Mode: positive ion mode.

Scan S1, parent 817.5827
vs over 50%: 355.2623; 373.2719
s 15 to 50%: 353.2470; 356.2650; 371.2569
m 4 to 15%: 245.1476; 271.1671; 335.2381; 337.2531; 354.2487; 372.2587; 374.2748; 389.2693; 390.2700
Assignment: Composition C48H81O10+; not identified further. Likely class: Steroids and steroid derivatives. It comes off at 4.9 min.
Possible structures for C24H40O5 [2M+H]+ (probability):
30% Muricholic acid, CC(CCC(=O)O)C1CCC2C3C(O)C(O)C4CC(O)CCC4(C)C3CCC12C
7% CC(CCC(=O)O)C1CCC2C3C(O)CC4CC(O)CCC4(C)C3C(O)CC12C
63% other
Fragment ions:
373.2719 = C24H37O3+
371.2569 = C24H35O3+
355.2623 = C24H35O2+
337.2531 = C17H37O6+
335.2381 = C17H35O6+
271.1671 = C18H23O2+

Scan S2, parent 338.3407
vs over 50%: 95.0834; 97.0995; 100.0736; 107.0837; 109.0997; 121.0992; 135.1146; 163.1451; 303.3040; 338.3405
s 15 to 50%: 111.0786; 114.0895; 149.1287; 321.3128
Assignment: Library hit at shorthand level: FA 22:1 amide | C22H43NO | [M+H]+. It comes off at 9.2 min.
Fragment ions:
338.3405 = precursor
321.3128 = C22H41O+ (loss of NH3)
303.3040 = C22H39+ (loss of H2O + NH3)
163.1451 = C12H19+
135.1146 = C10H15+
121.0992 = C9H13+
114.0895 = C6H12NO+
111.0786 = C7H11O+
109.0997 = C8H13+
107.0837 = C8H11+
100.0736 = C5H10NO+
97.0995 = C7H13+
95.0834 = C7H11+

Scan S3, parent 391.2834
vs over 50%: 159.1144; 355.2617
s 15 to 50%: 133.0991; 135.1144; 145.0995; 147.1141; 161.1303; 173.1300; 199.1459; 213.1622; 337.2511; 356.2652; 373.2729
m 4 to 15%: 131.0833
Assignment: Composition C24H39O4+; not identified further. Likely class: Steroids and steroid derivatives. Possibly formed in the source. It comes off at 4.9 min.
Fragment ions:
373.2729 = C24H37O3+ (loss of H2O)
355.2617 = C24H35O2+ (loss of 2 H2O)
337.2511 = C24H33O+ (loss of 3 H2O)
213.1622 = C16H21+
199.1459 = C15H19+
173.1300 = C13H17+
161.1303 = C12H17+
159.1144 = C12H15+
147.1141 = C11H15+
145.0995 = C11H13+
135.1144 = C10H15+
133.0991 = C10H13+
131.0833 = C10H11+

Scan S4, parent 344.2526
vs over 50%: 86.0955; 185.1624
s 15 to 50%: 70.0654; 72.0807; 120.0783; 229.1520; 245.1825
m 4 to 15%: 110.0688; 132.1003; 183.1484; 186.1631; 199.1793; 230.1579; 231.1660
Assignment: Ion C17H34N3O4+, likely [M+H]+ of C17H33N3O4; structure open. It comes off at 3.2 min.
Fragment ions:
245.1825 = C12H25N2O3+ (loss of C5H9NO)
231.1660 = C11H23N2O3+
229.1520 = C11H21N2O3+
199.1793 = C11H23N2O+
185.1624 = C10H21N2O+
183.1484 = C10H19N2O+
132.1003 = C6H14NO2+
110.0688 = C5H8N3+
86.0955 = C5H12N+
72.0807 = C4H10N+
70.0654 = C4H8N+

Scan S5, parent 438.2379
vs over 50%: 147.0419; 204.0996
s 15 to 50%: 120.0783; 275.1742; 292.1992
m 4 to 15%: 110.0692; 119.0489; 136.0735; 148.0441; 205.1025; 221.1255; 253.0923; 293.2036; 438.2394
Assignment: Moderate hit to Dicoumaroyl Spermidine, C(=Cc1ccc(O)cc1)C(=O)NCCCNCCCCNC(=O)C=Cc1ccc(O)cc1; C25H31N3O4 as [M+H]+. The formula is firmer than the structure. (Benzene and substituted derivatives). It comes off at 3.1 min.
Fragment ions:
221.1255 = C12H17N2O2+
204.0996 = C12H14NO2+
147.0419 = C9H7O2+
119.0489 = C8H7O+

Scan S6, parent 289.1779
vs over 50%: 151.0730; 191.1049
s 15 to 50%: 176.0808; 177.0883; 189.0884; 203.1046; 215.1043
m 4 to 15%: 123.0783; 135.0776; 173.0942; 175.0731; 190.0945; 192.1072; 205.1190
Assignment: Composition C18H25O3+; not identified further. It comes off at 4.6 min.
Fragment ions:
215.1043 = C14H15O2+ (loss of C4H10O)
205.1190 = C13H17O2+ (loss of C5H8O)
203.1046 = C13H15O2+ (loss of C5H10O)
191.1049 = C12H15O2+ (loss of C6H10O)
189.0884 = C12H13O2+
177.0883 = C11H13O2+
175.0731 = C11H11O2+
173.0942 = C12H13O+
151.0730 = C9H11O2+
135.0776 = C9H11O+
123.0783 = C8H11O+

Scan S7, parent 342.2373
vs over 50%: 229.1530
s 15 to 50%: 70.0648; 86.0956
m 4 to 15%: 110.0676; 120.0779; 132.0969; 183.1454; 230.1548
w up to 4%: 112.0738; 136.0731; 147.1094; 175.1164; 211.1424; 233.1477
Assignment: [M+H]+ of C17H31N3O4. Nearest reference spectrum diprotin A, CCC(C)C(N)C(=O)N1CCCC1C(=O)NC(C(=O)O)C(C)CC; the fit is partial, so an isomer is as likely. (Organic acids and derivatives > Carboxylic acids and derivatives). It comes off at 3.1 min.
Fragment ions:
229.1530 = C11H21N2O3+
211.1424 = C11H19N2O2+
86.0956 = C5H12N+
70.0648 = C4H8N+

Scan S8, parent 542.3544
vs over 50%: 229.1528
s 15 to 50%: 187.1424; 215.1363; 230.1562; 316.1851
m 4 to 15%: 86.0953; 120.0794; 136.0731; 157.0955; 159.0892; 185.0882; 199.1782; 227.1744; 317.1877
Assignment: Ion C26H48N5O7+, likely [M+H]+ of C26H47N5O7; structure open. It comes off at 3.6 min.
Fragment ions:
316.1851 = C14H26N3O5+
229.1528 = C11H21N2O3+
227.1744 = C12H23N2O2+
215.1363 = C10H19N2O3+
199.1782 = C11H23N2O+
187.1424 = C9H19N2O2+
159.0892 = C10H11N2+
157.0955 = C7H13N2O2+
86.0953 = C5H12N+

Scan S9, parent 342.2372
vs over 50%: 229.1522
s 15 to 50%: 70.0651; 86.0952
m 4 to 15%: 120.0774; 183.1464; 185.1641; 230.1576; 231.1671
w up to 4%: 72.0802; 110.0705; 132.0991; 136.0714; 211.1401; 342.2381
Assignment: [M+H]+, C17H31N3O4, CCC(C)C(N)C(=O)N1CCCC1C(=O)NC(C(=O)O)C(C)CC, diprotin A [level 2] A positional isomer or stereoisomer could give the same spectrum. It comes off at 3.2 min.
Fragment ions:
342.2381 = precursor
229.1522 = C11H21N2O3+
211.1401 = C11H19N2O2+
183.1464 = C10H19N2O+
132.0991 = C6H14NO2+
86.0952 = C5H12N+
72.0802 = C4H10N+
70.0651 = C4H8N+

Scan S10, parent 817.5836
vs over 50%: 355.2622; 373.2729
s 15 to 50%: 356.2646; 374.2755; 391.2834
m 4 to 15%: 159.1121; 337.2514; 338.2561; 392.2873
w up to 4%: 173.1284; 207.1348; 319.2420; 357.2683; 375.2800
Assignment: Composition C48H81O10+; not identified further. Likely class: Steroids and steroid derivatives. It comes off at 5.0 min.
Possible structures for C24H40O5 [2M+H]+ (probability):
30% cholic acid, CC(CCC(=O)O)C1CCC2C3C(O)CC4CC(O)CCC4(C)C3CC(O)C12C
70% other
Fragment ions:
391.2834 = C24H39O4+
373.2729 = C24H37O3+
355.2622 = C24H35O2+
337.2514 = C24H33O+

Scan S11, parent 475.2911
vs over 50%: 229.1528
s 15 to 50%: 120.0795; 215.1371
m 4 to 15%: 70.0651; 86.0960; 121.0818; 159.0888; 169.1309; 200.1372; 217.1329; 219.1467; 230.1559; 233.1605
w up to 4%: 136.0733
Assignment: Composition C25H39N4O5+; not identified further. It comes off at 3.5 min.
Fragment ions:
233.1605 = C14H21N2O+
229.1528 = C11H21N2O3+
219.1467 = C13H19N2O+
217.1329 = C13H17N2O+
215.1371 = C10H19N2O3+
200.1372 = C9H18N3O2+
169.1309 = C9H17N2O+
159.0888 = C10H11N2+
86.0960 = C5H12N+
70.0651 = C4H8N+

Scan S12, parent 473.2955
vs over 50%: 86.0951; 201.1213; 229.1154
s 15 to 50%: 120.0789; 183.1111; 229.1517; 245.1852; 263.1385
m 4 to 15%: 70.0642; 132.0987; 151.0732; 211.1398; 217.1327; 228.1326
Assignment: Ion C22H41N4O7+, likely [M+H]+ of C22H40N4O7; structure open. It comes off at 3.7 min.
Fragment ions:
229.1517 = C11H21N2O3+
229.1154 = C10H17N2O4+
228.1326 = C10H18N3O3+
217.1327 = C13H17N2O+
211.1398 = C6H19N4O4+
201.1213 = C9H17N2O3+
183.1111 = C9H15N2O2+
151.0732 = C9H11O2+
86.0951 = C5H12N+
70.0642 = C4H8N+

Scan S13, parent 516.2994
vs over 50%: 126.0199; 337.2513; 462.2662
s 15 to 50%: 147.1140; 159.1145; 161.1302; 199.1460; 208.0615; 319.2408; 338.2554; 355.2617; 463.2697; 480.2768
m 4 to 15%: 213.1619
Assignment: Ion C26H46NO7S+, likely [M+H]+ of C26H45NO7S; structure open. It comes off at 4.0 min.
Possible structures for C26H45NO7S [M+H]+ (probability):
30% taurohyocholic acid, CC(CCC(=O)NCCS(=O)(=O)O)C1CCC2C3C(O)C(O)C4CC(O)CCC4(C)C3CCC12C
5% CC(CCC(=O)NCCS(=O)(=O)O)C1CCC2C3(O)CCC4CC(O)CCC4(C)C3CC(O)C12C
3% CC(CCC(=O)NCCS(=O)(=O)O)C1CCC2C3CC(O)C4CC(O)CCC4(C)C3CC(O)C12C
62% other
Fragment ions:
480.2768 = C26H42NO5S+ (loss of 2 H2O)
462.2662 = C26H40NO4S+ (loss of 3 H2O)
213.1619 = C16H21+
208.0615 = C7H14NO4S+
199.1460 = C15H19+
161.1302 = C12H17+
159.1145 = C12H15+
147.1140 = C11H15+
126.0199 = C2H8NO3S+

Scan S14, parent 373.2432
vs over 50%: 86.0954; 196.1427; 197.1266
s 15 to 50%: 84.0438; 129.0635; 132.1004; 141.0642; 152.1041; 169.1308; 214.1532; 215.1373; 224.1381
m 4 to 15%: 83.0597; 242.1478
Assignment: Ion C17H33N4O5+, likely [M+H]+ of C17H32N4O5; structure open. It comes off at 3.0 min.
Fragment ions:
242.1478 = C11H20N3O3+
224.1381 = C11H18N3O2+
215.1373 = C10H19N2O3+
214.1532 = C10H20N3O2+
197.1266 = C10H17N2O2+
196.1427 = C10H18N3O+
169.1308 = C9H17N2O+
141.0642 = C6H9N2O2+
132.1004 = C6H14NO2+
129.0635 = C5H9N2O2+
86.0954 = C5H12N+
84.0438 = C4H6NO+
83.0597 = C4H7N2+

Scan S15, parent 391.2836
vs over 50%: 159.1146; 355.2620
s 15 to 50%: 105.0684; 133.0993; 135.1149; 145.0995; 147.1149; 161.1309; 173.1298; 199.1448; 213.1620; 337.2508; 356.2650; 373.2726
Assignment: Composition C24H39O4+; not identified further. Likely class: Steroids and steroid derivatives. It comes off at 5.0 min.
Fragment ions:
373.2726 = C24H37O3+ (loss of H2O)
355.2620 = C24H35O2+ (loss of 2 H2O)
337.2508 = C24H33O+ (loss of 3 H2O)
213.1620 = C16H21+
199.1448 = C15H19+
173.1298 = C13H17+
161.1309 = C12H17+
159.1146 = C12H15+
147.1149 = C11H15+
145.0995 = C11H13+
135.1149 = C10H15+
133.0993 = C10H13+
105.0684 = C8H9+

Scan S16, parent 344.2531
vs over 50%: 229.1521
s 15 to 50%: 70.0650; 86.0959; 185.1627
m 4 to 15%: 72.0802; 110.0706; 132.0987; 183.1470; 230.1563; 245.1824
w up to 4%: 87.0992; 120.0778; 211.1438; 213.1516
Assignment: Ion C17H34N3O4+, likely [M+H]+ of C17H33N3O4; structure open. It comes off at 3.1 min.
Fragment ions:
245.1824 = C12H25N2O3+ (loss of C5H9NO)
229.1521 = C11H21N2O3+
185.1627 = C10H21N2O+
183.1470 = C10H19N2O+
110.0706 = C5H8N3+
86.0959 = C5H12N+
72.0802 = C4H10N+
70.0650 = C4H8N+

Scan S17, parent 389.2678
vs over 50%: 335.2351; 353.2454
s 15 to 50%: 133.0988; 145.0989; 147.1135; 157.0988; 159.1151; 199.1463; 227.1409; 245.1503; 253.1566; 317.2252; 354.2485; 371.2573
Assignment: Composition C24H37O4+; not identified further. Likely class: Steroids and steroid derivatives. It comes off at 4.9 min.
Fragment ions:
371.2573 = C24H35O3+ (loss of H2O)
353.2454 = C24H33O2+ (loss of 2 H2O)
335.2351 = C24H31O+ (loss of 3 H2O)
317.2252 = C24H29+ (loss of H8O4)
245.1503 = C16H21O2+
227.1409 = C16H19O+
199.1463 = C15H19+
159.1151 = C12H15+
157.0988 = C12H13+
145.0989 = C11H13+
133.0988 = C10H13+

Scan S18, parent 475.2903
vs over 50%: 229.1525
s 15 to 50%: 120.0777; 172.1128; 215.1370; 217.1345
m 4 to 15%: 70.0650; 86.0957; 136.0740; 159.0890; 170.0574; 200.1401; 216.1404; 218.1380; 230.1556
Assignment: Composition C25H39N4O5+; not identified further. It comes off at 3.5 min.
Fragment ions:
229.1525 = C11H21N2O3+
215.1370 = C10H19N2O3+
200.1401 = C14H18N+
170.0574 = C11H8NO+
159.0890 = C10H11N2+
86.0957 = C5H12N+
70.0650 = C4H8N+

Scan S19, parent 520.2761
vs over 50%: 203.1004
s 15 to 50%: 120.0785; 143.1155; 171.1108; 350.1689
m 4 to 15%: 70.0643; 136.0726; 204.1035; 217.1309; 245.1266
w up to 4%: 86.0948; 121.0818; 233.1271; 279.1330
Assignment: Ion C25H38N5O7+, likely [M+H]+ of C25H37N5O7; structure open. It comes off at 3.0 min.
Fragment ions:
245.1266 = C14H17N2O2+
217.1309 = C13H17N2O+
203.1004 = C8H15N2O4+
171.1108 = C8H15N2O2+
143.1155 = C7H15N2O+
70.0643 = C4H8N+

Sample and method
Source: Mus musculus
Mass spectrometer: impact
Run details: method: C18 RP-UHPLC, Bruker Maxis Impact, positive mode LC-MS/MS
